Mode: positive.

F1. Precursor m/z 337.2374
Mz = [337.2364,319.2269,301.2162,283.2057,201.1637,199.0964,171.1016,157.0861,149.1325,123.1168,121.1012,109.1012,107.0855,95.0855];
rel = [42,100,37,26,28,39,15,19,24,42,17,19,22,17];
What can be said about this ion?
Likely formula C20H32O4 ([M+H]+, ion C20H33O4+). tR 620 s.

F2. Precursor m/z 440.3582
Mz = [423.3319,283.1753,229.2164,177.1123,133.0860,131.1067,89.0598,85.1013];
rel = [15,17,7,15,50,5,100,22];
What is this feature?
Likely formula C22H46O7 ([M+NH4]+, ion C22H50NO7+). Likely class: Organooxygen compounds. tR 620 s.
Chance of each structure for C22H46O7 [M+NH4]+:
- 45% CCCCCCCCCCOCCOCCOCCOCCOCCOCCO
- 6% CC(C)CCCCCCCOCCOCCOCCOCCOCCOCCO
- 49% other

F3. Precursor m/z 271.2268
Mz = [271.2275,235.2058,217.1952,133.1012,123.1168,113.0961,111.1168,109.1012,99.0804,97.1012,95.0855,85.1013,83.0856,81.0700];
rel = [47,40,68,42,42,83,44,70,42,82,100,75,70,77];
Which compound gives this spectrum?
Fragment formulas: 113.0961 C7H13O+, 97.1012 C7H13+, 95.0855 C7H11+. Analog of 12-Hydroxy lauric acid (O=C(O)CCCCCCCCCCCO); mass difference +54.0470, +C4H6. (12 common, 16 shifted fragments) So [M+H]+ of C16H30O3. The formula is firmer than the structure. tR 621 s.

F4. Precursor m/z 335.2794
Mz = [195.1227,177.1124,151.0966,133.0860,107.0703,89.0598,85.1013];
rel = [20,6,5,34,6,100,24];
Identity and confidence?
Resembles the [M+H]+ spectrum of Tetraethyleneglycol monobutyl ether (CCCCOCCOCCOCCOCCO, m/z 251.1853); the precursor differs by +C6H12. (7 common, 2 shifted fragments) Formula C18H38O5, [M+H]+. The link is tentative. tR 621 s.

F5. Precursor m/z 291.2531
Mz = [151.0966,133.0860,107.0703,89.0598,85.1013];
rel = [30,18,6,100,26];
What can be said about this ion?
Likely formula C16H34O4 ([M+H]+, ion C16H35O4+). Likely class: Organooxygen compounds. tR 622 s.
Chance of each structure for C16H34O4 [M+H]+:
- 30% 2-[2-(2-decoxyethoxy)ethoxy]ethanol, CCCCCCCCCCOCCOCCOCCO
- 16% 2-[2-[2-(8-methylnonoxy)ethoxy]ethoxy]ethanol, CC(C)CCCCCCCOCCOCCOCCO
- 6% 2-[2-[2-(7-methylnonoxy)ethoxy]ethoxy]ethanol, CCC(C)CCCCCCOCCOCCOCCO
- 6% 2-[2-[2-(3-methylnonoxy)ethoxy]ethoxy]ethanol, CCCCCCC(C)CCOCCOCCOCCO
- 42% other

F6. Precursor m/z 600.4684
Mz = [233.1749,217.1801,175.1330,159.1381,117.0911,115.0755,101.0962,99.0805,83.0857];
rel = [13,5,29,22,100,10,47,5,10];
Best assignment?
Likely formula C30H62O10 ([M+NH4]+, ion C30H66NO10+). Likely class: Organooxygen compounds. tR 622 s.
Chance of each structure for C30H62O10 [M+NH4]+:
- 12% CC(O)COC(C)COC(C)COC(C)COC(C)COC(C)COC(C)COC(C)COC(C)COC(C)C (in silico)
- 88% other

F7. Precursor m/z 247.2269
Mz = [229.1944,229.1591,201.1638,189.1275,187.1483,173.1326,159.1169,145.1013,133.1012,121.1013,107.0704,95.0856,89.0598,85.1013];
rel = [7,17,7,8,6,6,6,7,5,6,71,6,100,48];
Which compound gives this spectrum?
Likely formula C14H30O3 ([M+H]+, ion C14H31O3+). tR 623 s.
Chance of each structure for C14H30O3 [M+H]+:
- 37% 2-(2-decoxyethoxy)ethanol, CCCCCCCCCCOCCOCCO
- 63% other

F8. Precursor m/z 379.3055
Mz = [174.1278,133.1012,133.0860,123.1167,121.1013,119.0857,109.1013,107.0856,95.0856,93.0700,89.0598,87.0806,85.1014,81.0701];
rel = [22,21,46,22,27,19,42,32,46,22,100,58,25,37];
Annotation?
Likely formula C20H42O6 ([M+H]+, ion C20H43O6+). tR 624 s.

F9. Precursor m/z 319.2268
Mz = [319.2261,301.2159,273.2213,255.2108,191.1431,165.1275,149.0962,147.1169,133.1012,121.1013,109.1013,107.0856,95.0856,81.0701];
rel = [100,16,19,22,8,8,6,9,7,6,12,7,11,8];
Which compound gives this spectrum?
Ion formula C20H31O3+; adduct and structure open. tR 625 s.

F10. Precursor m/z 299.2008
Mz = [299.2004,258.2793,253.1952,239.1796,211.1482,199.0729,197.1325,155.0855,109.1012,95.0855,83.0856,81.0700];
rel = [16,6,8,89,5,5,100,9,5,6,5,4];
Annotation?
Ion formula C20H27O2+; adduct and structure open. tR 625 s.

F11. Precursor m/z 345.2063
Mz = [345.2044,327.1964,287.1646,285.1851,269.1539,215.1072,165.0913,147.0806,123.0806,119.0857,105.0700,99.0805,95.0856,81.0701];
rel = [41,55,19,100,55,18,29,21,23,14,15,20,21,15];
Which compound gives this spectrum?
Ion formula C21H29O4+; adduct and structure open. tR 626 s.

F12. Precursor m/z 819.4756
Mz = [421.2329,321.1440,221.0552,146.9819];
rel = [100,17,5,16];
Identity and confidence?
Ion formula C36H78NaO14P2+; adduct and structure open. Likely class: Organic phosphoric acids and derivatives. tR 627 s.

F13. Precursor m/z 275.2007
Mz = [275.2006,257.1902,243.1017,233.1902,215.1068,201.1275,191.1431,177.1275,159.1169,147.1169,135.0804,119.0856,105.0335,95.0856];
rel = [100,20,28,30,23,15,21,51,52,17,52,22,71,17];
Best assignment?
Ion formula C18H27O2+; adduct and structure open. tR 627 s.

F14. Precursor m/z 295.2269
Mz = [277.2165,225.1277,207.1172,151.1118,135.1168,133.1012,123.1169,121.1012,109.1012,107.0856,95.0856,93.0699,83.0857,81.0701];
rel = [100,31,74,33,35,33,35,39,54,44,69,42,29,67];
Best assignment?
Fragment formulas: 277.2165 C18H29O2+, 95.0856 C7H11+, 81.0701 C6H9+. Ion formula C18H31O3+; adduct and structure open. tR 630 s.

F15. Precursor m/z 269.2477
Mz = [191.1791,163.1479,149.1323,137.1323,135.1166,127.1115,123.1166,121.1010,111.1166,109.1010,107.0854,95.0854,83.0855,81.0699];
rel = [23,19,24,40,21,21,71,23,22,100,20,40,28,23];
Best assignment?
Likely formula C17H32O2 ([M+H]+, ion C17H33O2+). tR 631 s.

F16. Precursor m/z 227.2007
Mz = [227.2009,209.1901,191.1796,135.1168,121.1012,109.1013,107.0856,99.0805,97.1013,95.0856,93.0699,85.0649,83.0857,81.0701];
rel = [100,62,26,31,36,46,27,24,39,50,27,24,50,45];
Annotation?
Peaks explained: 209.1901 C14H25O+, 83.0857 C6H11+. Likely formula C14H26O2 ([M+H]+, ion C14H27O2+). tR 631 s.
Chance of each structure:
- 25% delta-Tetradecalactone, CCCCCCCCCC1CCCC(=O)O1 as [M+H]+
- 7% gamma-Tetradecalactone, CCCCCCCCCCC1CCC(=O)O1 as [M+H]+
- 6% hydroxytetradecanoate, CCCCCCCCCCCC(O)CC(=O)O as [M+H-H2O]+
- 62% other

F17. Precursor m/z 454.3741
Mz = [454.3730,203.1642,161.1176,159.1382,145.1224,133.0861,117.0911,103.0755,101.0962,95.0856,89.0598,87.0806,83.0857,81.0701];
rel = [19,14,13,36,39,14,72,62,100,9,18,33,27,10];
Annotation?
Fragments: 117.0911 C6H13O2+, 101.0962 C6H13O+. Likely formula C23H48O7 ([M+NH4]+, ion C23H52NO7+). Likely class: Organooxygen compounds. tR 634 s.

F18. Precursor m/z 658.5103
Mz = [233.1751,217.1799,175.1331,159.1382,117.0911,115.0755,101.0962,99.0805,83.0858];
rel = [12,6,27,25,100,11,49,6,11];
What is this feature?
Fragments: 175.1331 C9H19O3+, 159.1382 C9H19O2+, 117.0911 C6H13O2+, 101.0962 C6H13O+. Likely formula C33H68O11 ([M+NH4]+, ion C33H72NO11+). Likely class: Organooxygen compounds. tR 636 s.
Chance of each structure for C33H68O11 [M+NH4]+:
- 16% CCCOC(C)COC(C)COC(C)COC(C)COC(C)COC(C)COC(C)COC(C)COC(C)COC(C)CO
- 12% CC(O)COC(C)COC(C)COC(C)COC(C)COC(C)COC(C)COC(C)COC(C)COC(C)COC(C)C (in silico)
- 72% other

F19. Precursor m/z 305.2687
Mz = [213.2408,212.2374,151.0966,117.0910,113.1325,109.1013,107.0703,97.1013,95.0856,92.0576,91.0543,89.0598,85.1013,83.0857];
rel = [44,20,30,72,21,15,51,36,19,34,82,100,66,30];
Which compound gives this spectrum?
Peaks explained: 117.0910 C6H13O2+, 107.0703 C4H11O3+, 91.0543 C7H7+, 85.1013 C6H13+. Likely formula C17H36O4 ([M+H]+, ion C17H37O4+). Likely class: Organooxygen compounds. tR 638 s.

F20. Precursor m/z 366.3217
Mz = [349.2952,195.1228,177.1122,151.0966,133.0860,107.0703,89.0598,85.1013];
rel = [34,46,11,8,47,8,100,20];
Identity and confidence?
Likely formula C19H40O5 ([M+NH4]+, ion C19H44NO5+). Likely class: Organooxygen compounds. tR 640 s.
Chance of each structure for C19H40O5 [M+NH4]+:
- 49% 2-[2-[2-(2-undecoxyethoxy)ethoxy]ethoxy]ethanol, CCCCCCCCCCCOCCOCCOCCOCCO
- 51% other

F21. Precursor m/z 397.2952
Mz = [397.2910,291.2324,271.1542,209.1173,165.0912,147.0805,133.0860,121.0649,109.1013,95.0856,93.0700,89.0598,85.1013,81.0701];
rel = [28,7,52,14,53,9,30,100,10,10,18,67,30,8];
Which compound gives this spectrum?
Ion formula C23H41O5+; adduct and structure open. tR 644 s.

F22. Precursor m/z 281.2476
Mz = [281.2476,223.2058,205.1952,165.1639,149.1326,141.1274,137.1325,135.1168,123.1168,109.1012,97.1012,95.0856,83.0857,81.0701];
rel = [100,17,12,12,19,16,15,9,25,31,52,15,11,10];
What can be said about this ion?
Ion formula C18H33O2+; adduct and structure open. Likely class: Fatty Acyls. tR 645 s.

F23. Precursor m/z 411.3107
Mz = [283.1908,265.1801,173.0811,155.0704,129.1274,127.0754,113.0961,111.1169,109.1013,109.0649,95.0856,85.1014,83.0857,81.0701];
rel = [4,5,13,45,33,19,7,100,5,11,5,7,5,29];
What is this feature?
Ion formula C24H43O5+; adduct and structure open. tR 645 s.

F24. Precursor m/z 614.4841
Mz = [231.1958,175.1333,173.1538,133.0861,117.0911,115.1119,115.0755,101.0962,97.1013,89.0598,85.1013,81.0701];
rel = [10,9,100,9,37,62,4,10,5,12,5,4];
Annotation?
Likely formula C31H64O10 ([M+NH4]+, ion C31H68NO10+). Likely class: Organooxygen compounds. tR 645 s.
Chance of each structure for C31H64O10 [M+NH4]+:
- 43% CCCCOCC(C)OCC(C)OCC(C)OCC(C)OCC(C)OCC(C)OCC(C)OCC(C)OCC(C)O
- 14% CCCCOC(C)COC(C)COC(C)COC(C)COC(C)COC(C)COC(C)COC(C)COC(C)CO
- 43% other

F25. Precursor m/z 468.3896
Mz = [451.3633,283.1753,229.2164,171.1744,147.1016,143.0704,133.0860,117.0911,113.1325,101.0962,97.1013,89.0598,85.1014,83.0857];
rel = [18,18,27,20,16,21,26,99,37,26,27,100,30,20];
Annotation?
Likely formula C24H50O7 ([M+NH4]+, ion C24H54NO7+). Likely class: Organooxygen compounds. tR 647 s.
Chance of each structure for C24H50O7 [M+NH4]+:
- 12% CCCCCCCCOCC(C)OCC(C)OCC(C)OCC(C)OCCOCCO (in silico)
- 4% Hexaethylene glycol monododecyl ether, CCCCCCCCCCCCOCCOCCOCCOCCOCCOCCO
- 84% other

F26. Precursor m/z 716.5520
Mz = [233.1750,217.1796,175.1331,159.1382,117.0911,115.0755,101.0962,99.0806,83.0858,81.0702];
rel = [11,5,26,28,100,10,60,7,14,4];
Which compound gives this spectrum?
Likely formula C36H74O12 ([M+NH4]+, ion C36H78NO12+). tR 647 s.
Chance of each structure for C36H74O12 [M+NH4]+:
- 10% CC(O)COC(C)COC(C)COC(C)COC(C)COC(C)COC(C)COC(C)COC(C)COC(C)COC(C)COC(C)C (in silico)
- 90% other

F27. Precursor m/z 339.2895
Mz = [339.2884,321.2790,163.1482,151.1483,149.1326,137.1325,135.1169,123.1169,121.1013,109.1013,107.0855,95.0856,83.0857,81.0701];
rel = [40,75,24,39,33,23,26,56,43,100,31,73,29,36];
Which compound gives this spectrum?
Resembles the [M+H]+ spectrum of FA 20:2 (m/z 309.2788); the precursor differs by +CH2O. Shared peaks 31, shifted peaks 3. So [M+H]+ of C21H38O3. The formula is firmer than the structure. tR 648 s.

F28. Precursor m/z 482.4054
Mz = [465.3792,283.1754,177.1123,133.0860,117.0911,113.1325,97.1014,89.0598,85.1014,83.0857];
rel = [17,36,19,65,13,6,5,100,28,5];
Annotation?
Likely formula C25H52O7 ([M+NH4]+, ion C25H56NO7+). Likely class: Organooxygen compounds. tR 659 s.
Chance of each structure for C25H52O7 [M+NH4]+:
- 30% CCCCCCCCCCCCCOCCOCCOCCOCCOCCOCCO
- 9% CC(C)CCCCCCCCCCOCCOCCOCCOCCOCCOCCO
- 61% other

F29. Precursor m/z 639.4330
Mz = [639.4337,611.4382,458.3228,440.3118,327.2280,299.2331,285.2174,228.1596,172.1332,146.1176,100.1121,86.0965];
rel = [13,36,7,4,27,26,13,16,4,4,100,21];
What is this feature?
Likely formula C33H58N4O8 ([M+H]+, ion C33H59N4O8+). Likely class: Peptidomimetics. tR 659 s.
Chance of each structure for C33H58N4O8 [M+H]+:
- 30% Sporidesmolide-I, CC(C)CC1N=C(O)C(C(C)C)N=C(O)C(C(C)C)OC(=O)C(CC(C)C)N(C)C(=O)C(C(C)C)N=C(O)C(C(C)C)OC1=O
- 15% CC(C)CC1NC(=O)C(C(C)C)NC(=O)CC(C)COC(=O)C(CC(C)C)N(C)C(=O)C(C(C)C)NC(=O)C(C(C)C)OC1=O
- 55% other

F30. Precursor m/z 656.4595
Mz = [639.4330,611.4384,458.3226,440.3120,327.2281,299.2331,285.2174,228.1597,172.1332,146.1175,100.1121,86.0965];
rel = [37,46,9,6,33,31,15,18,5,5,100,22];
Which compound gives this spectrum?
Fragment formulas: 639.4330 C33H59N4O8+, 611.4384 C32H59N4O7+, 327.2281 C17H31N2O4+, 100.1121 C6H14N+. Likely formula C33H58N4O8 ([M+NH4]+, ion C33H62N5O8+). Likely class: Peptidomimetics. tR 660 s.
Chance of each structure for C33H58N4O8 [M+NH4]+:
- 16% CC(C)CC1NC(=O)C(C(C)C)NC(=O)CC(C)COC(=O)C(CC(C)C)N(C)C(=O)C(C(C)C)NC(=O)C(C(C)C)OC1=O
- 7% Sporidesmolide-I, CC(C)CC1N=C(O)C(C(C)C)N=C(O)C(C(C)C)OC(=O)C(CC(C)C)N(C)C(=O)C(C(C)C)N=C(O)C(C(C)C)OC1=O
- 77% other

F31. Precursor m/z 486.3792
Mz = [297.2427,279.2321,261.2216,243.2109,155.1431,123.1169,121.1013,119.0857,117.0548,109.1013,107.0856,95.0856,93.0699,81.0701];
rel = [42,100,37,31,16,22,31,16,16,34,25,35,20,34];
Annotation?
Fragments: 297.2427 C18H33O3+, 279.2321 C18H31O2+. Ion formula probably C27H52NO6+. tR 662 s.

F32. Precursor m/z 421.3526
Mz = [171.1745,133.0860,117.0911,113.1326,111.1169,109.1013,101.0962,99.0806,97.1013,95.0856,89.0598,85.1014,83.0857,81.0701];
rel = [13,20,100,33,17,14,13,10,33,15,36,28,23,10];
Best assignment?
Likely formula C23H48O6 ([M+H]+, ion C23H49O6+). Likely class: Organooxygen compounds. tR 663 s.
Chance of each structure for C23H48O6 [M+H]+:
- 9% CCCCCCCCOC(C)COC(C)COC(C)COC(C)COC(C)CO
- 9% CCCCCCCCOCC(C)OCC(C)OCC(C)OCC(C)OCC(C)O (in silico)
- 3% CCCCC(CC)COC(C)COC(C)COC(C)COC(C)COC(C)CO
- 79% other

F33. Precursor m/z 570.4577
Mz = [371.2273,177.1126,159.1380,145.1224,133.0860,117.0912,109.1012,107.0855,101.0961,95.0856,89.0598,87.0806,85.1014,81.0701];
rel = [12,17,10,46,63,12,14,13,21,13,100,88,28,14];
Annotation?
Likely formula C29H60O9 ([M+NH4]+, ion C29H64NO9+). Likely class: Organooxygen compounds. tR 664 s.
Chance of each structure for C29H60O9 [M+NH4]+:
- 7% CCCCCCCCCCCCCOCCOCCOCCOCCOCCOCCOCCOCCO
- 5% CCCCCCCCCCCOCC(C)OCC(C)OCCOCCOCCOCCOCCOCCO
- 3% CCCCCCCCCCOCC(C)OCC(C)OCC(C)OCCOCCOCCOCCOCCO (in silico)
- 85% other

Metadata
Source given for the study: environmental samples
Instrument: Q Exactive
Material: aerosol filter extract
Project: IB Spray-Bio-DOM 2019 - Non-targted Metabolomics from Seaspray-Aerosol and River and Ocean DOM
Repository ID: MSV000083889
